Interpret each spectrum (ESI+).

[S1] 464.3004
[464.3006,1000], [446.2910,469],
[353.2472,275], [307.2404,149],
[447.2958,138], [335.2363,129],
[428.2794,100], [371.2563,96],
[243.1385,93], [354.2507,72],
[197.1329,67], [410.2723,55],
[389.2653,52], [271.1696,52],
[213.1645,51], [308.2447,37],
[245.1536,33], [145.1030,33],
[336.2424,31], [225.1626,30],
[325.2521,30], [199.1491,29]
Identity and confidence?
Ion C26H42NO6+, likely [M+H]+ of C26H41NO6; structure open. Estimated probability 0.93. RT 3.8 min.
Chance of each structure for C26H41NO6 [M+H]+: CC(CCC(=O)NCC(=O)O)C1CCC2C3C(O)CC4CC(O)CCC4(C)C3CC(=O)C12C (in silico): 0.18; other: 0.82
Peak assignments: m/z 197.1329 C15H17+; m/z 213.1645 C16H21+; m/z 225.1626 C17H21+; m/z 243.1385 C16H19O2+; m/z 245.1536 C16H21O2+; m/z 271.1696 C18H23O2+; m/z 325.2521 C23H33O+; m/z 335.2363 C24H31O+; m/z 353.2472 C24H33O2+; m/z 371.2563 C24H35O3+ (loss of C2H7NO3); m/z 428.2794 C26H38NO4+ (loss of 2 H2O); m/z 446.2910 C26H40NO5+ (loss of H2O); m/z 464.3006 precursor

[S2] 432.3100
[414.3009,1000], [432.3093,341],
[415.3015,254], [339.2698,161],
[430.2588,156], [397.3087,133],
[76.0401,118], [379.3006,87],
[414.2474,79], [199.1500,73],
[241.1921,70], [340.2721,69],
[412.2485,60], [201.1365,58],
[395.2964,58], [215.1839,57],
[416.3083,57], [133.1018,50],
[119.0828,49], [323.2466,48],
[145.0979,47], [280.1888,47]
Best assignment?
Composition C26H42NO4+; not identified further. Estimated probability 1.00. RT 4.3 min.
Peak assignments: m/z 76.0401 C2H6NO2+; m/z 133.1018 C10H13+; m/z 414.3009 C26H40NO3+ (loss of H2O); m/z 432.3093 precursor

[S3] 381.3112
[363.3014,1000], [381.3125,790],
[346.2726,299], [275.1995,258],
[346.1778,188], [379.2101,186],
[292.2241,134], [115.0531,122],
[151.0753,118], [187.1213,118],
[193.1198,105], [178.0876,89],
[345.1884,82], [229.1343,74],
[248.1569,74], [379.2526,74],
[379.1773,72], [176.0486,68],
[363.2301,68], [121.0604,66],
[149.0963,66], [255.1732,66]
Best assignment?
Composition C22H41N2O3+; not identified further. Estimated probability 0.92. RT 4.4 min.
Peak assignments: m/z 121.0604 C3H9N2O3+; m/z 149.0963 C10H13O+; m/z 151.0753 C9H11O2+; m/z 346.2726 C22H36NO2+ (loss of H2O + NH3); m/z 363.3014 C22H39N2O2+ (loss of H2O); m/z 381.3125 precursor

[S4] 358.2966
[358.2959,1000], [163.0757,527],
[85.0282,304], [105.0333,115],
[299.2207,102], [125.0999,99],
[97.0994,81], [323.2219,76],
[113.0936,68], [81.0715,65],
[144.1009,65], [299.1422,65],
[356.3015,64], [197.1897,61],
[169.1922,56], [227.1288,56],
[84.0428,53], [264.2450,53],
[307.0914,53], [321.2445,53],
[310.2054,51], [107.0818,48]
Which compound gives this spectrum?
CAR 13:0, C20H39NO4, [M+H]+; acylcarnitine by its class-specific fragments. RT 5.1 min.
Peak assignments: m/z 85.0282 C4H5O2+; m/z 105.0333 C7H5O+; m/z 144.1009 C7H14NO2+; m/z 163.0757 C10H11O2+; m/z 197.1897 C13H25O+; m/z 299.2207 C17H31O4+ (loss of C3H9N); m/z 358.2959 precursor

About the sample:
Sample origin: Homo sapiens
Instrument: maXis
Study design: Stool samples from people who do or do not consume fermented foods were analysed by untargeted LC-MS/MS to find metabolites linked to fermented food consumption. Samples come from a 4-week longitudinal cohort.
Sample: material: feces
Dataset: Danone fermentation study
